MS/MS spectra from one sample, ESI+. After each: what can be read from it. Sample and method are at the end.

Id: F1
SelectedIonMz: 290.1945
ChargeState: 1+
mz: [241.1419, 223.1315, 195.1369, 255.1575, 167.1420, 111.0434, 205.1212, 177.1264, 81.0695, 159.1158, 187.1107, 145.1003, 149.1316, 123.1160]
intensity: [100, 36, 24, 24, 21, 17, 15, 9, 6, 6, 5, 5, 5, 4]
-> The ion is C14H28NO5+. Estimated probability 1.00. tR 440 s.
Fragment ions: 81.0695 C6H9+; 111.0434 C6H7O2+; 123.1160 C9H15+; 145.1003 C11H13+; 149.1316 C11H17+; 159.1158 C12H15+; 167.1420 C11H19O+; 177.1264 C12H17O+; 187.1107 C13H15O+; 195.1369 C12H19O2+; 205.1212 C13H17O2+; 223.1315 C13H19O3+; 241.1419 C13H21O4+; 255.1575 C14H23O4+

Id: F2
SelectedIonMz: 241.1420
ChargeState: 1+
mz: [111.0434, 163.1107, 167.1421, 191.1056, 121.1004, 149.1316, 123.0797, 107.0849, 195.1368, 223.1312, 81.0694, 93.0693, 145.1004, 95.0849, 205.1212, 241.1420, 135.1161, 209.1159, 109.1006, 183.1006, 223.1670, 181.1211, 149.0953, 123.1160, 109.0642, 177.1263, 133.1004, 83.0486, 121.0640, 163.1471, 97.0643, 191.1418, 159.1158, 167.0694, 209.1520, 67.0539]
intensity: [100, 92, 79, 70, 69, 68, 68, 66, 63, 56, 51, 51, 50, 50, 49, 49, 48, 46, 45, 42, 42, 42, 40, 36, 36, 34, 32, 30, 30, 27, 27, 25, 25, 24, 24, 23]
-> The ion is C13H21O4+. Estimated probability 1.00. tR 440 s.
Fragment ions: 67.0539 C5H7+; 81.0694 C6H9+; 83.0486 C5H7O+; 93.0693 C7H9+; 95.0849 C7H11+; 97.0643 C6H9O+; 107.0849 C8H11+; 109.0642 C7H9O+; 109.1006 C8H13+; 111.0434 C6H7O2+; 121.0640 C8H9O+; 121.1004 C9H13+; 123.0797 C8H11O+; 123.1160 C9H15+; 133.1004 C10H13+; 135.1161 C10H15+; 145.1004 C11H13+; 149.0953 C10H13O+; 149.1316 C11H17+; 159.1158 C12H15+; 163.1107 C11H15O+; 163.1471 C12H19+; 167.0694 C9H11O3+; 167.1421 C11H19O+; 177.1263 C12H17O+; 181.1211 C11H17O2+; 183.1006 C10H15O3+; 191.1056 C12H15O2+; 195.1368 C12H19O2+; 205.1212 C13H17O2+; 209.1159 C12H17O3+; 223.1312 C13H19O3+; 241.1420 C13H21O4+ (precursor)

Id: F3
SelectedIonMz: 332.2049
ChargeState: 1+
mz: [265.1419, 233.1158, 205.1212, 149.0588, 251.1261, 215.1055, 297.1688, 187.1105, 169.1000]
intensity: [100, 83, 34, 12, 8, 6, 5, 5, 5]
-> C16H30NO6+; most likely C16H26O6 as [M+NH4]+. No structure assigned. Estimated probability 0.99. tR 441 s.
Fragment ions: 149.0588 C9H9O2+; 169.1000 C13H13+; 187.1105 C13H15O+; 205.1212 C13H17O2+; 215.1055 C14H15O2+; 233.1158 C14H17O3+; 251.1261 C14H19O4+; 265.1419 C15H21O4+; 297.1688 C16H25O5+

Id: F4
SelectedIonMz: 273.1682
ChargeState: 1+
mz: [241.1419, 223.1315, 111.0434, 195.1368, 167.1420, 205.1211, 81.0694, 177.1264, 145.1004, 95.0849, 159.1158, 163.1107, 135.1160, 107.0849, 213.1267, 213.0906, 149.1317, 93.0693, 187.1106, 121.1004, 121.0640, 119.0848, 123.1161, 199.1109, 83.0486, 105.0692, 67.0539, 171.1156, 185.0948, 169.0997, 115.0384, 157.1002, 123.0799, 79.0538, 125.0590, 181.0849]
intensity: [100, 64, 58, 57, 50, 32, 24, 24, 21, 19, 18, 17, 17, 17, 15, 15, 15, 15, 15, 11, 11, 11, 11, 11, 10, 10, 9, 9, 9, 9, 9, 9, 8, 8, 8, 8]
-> C14H25O5+; most likely C14H24O5 as [M+H]+. No structure assigned. Estimated probability 0.99. tR 441 s.
Fragment ions: 67.0539 C5H7+; 79.0538 C6H7+; 81.0694 C6H9+; 83.0486 C5H7O+; 93.0693 C7H9+; 95.0849 C7H11+; 105.0692 C8H9+; 107.0849 C8H11+; 111.0434 C6H7O2+; 115.0384 C5H7O3+; 119.0848 C9H11+; 121.0640 C8H9O+; 121.1004 C9H13+; 123.0799 C8H11O+; 123.1161 C9H15+; 125.0590 C7H9O2+; 135.1160 C10H15+; 145.1004 C11H13+; 149.1317 C11H17+; 157.1002 C12H13+; 159.1158 C12H15+; 163.1107 C11H15O+; 167.1420 C11H19O+; 169.0997 C13H13+; 171.1156 C13H15+; 177.1264 C12H17O+; 185.0948 C13H13O+; 187.1106 C13H15O+; 195.1368 C12H19O2+; 205.1211 C13H17O2+; 223.1315 C13H19O3+; 241.1419 C13H21O4+

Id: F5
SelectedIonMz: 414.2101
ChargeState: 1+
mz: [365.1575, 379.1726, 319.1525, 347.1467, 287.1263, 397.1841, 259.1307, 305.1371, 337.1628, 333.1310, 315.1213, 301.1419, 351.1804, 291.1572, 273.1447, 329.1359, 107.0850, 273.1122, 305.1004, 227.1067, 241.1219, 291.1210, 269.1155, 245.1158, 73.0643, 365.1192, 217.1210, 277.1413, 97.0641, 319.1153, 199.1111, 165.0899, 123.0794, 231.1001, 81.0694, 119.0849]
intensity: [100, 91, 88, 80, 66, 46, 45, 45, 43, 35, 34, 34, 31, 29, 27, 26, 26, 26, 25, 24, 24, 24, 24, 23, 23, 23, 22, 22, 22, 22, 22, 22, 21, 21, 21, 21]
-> C20H32NO8+; most likely C20H28O8 as [M+NH4]+. No structure assigned. Estimated probability 0.95. tR 441 s.
Fragment ions: 73.0643 C4H9O+; 81.0694 C6H9+; 97.0641 C6H9O+; 107.0850 C8H11+; 119.0849 C9H11+; 123.0794 C8H11O+; 165.0899 C10H13O2+; 199.1111 C14H15O+; 217.1210 C14H17O2+; 269.1155 C17H17O3+; 277.1413 C16H21O4+; 287.1263 C17H19O4+; 291.1572 C17H23O4+; 301.1419 C18H21O4+; 305.1371 C17H21O5+; 315.1213 C18H19O5+; 319.1153 C17H19O6+; 319.1525 C18H23O5+; 329.1359 C19H21O5+; 333.1310 C18H21O6+; 337.1628 C18H25O6+; 347.1467 C19H23O6+; 365.1575 C19H25O7+; 379.1726 C20H27O7+; 397.1841 C20H29O8+

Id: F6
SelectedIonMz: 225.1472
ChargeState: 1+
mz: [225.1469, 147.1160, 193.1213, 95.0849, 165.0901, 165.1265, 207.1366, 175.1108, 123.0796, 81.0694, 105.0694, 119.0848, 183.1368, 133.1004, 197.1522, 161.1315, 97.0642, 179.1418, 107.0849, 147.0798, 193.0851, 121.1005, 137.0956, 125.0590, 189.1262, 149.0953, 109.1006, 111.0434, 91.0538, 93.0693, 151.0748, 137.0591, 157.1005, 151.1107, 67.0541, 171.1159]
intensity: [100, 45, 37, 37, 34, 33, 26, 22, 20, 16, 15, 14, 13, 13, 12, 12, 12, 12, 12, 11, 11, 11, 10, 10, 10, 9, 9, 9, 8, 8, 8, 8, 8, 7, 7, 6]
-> The ion is C13H21O3+. Estimated probability 1.00. tR 441 s.
Fragment ions: 67.0541 C5H7+; 81.0694 C6H9+; 91.0538 C7H7+; 93.0693 C7H9+; 95.0849 C7H11+; 97.0642 C6H9O+; 105.0694 C8H9+; 107.0849 C8H11+; 109.1006 C8H13+; 111.0434 C6H7O2+; 119.0848 C9H11+; 121.1005 C9H13+; 123.0796 C8H11O+; 125.0590 C7H9O2+; 133.1004 C10H13+; 137.0591 C8H9O2+; 137.0956 C9H13O+; 147.0798 C10H11O+; 147.1160 C11H15+; 149.0953 C10H13O+; 151.0748 C9H11O2+; 151.1107 C10H15O+; 157.1005 C12H13+; 161.1315 C12H17+; 165.0901 C10H13O2+; 165.1265 C11H17O+; 171.1159 C13H15+; 175.1108 C12H15O+; 179.1418 C12H19O+; 183.1368 C11H19O2+; 189.1262 C13H17O+; 193.1213 C12H17O2+; 197.1522 C12H21O2+; 207.1366 C13H19O2+; 225.1469 C13H21O3+ (precursor)

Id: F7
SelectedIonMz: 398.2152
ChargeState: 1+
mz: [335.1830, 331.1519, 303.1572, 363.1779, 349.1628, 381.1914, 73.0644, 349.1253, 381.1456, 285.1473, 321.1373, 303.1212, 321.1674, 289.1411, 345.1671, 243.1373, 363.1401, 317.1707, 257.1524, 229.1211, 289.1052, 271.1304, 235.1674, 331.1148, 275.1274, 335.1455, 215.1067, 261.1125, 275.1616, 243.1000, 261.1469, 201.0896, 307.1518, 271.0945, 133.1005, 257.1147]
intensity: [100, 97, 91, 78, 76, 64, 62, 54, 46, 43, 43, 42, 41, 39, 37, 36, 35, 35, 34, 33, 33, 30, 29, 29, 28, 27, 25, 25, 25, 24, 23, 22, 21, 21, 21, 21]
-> C20H32NO7+; most likely C20H28O7 as [M+NH4]+. No structure assigned. Estimated probability 0.98. tR 441 s.
Fragment ions: 73.0644 C4H9O+; 133.1005 C10H13+; 201.0896 C13H13O2+; 235.1674 C15H23O2+; 257.1524 C17H21O2+; 261.1469 C16H21O3+; 271.1304 C17H19O3+; 275.1616 C17H23O3+; 285.1473 C18H21O3+; 289.1411 C17H21O4+; 303.1212 C17H19O5+; 303.1572 C18H23O4+; 307.1518 C17H23O5+; 321.1674 C18H25O5+; 331.1519 C19H23O5+; 335.1830 C19H27O5+; 345.1671 C20H25O5+; 349.1628 C19H25O6+; 363.1779 C20H27O6+

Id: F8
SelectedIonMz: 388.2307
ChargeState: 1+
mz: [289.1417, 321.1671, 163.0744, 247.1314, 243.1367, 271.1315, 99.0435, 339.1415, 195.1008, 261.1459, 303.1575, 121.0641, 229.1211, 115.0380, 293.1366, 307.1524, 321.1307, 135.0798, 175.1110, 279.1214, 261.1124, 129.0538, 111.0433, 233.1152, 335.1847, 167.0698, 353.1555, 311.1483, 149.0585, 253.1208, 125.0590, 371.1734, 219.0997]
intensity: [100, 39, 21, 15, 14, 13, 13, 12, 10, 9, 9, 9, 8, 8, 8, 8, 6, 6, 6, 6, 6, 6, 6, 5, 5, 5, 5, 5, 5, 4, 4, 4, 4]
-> C19H34NO7+; most likely C19H30O7 as [M+NH4]+. No structure assigned. Estimated probability 0.99. tR 441 s.
Fragment ions: 99.0435 C5H7O2+; 111.0433 C6H7O2+; 115.0380 C5H7O3+; 121.0641 C8H9O+; 125.0590 C7H9O2+; 129.0538 C6H9O3+; 135.0798 C9H11O+; 149.0585 C9H9O2+; 163.0744 C10H11O2+; 167.0698 C9H11O3+; 175.1110 C12H15O+; 195.1008 C11H15O3+; 243.1367 C16H19O2+; 271.1315 C17H19O3+; 289.1417 C17H21O4+; 293.1366 C16H21O5+; 303.1575 C18H23O4+; 307.1524 C17H23O5+; 321.1671 C18H25O5+

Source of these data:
Listed for the study as a whole: environmental samples, Synechococcus
Acquired on: Q Exactive Plus
Preparation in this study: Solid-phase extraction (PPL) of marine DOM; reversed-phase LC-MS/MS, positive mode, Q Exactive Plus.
Material: marine dissolved organic matter
Method: positive mode MS2, Q Exactive Plus
Project: DOM Inter-Laboratory-LCMS-2021-Lab030
Repository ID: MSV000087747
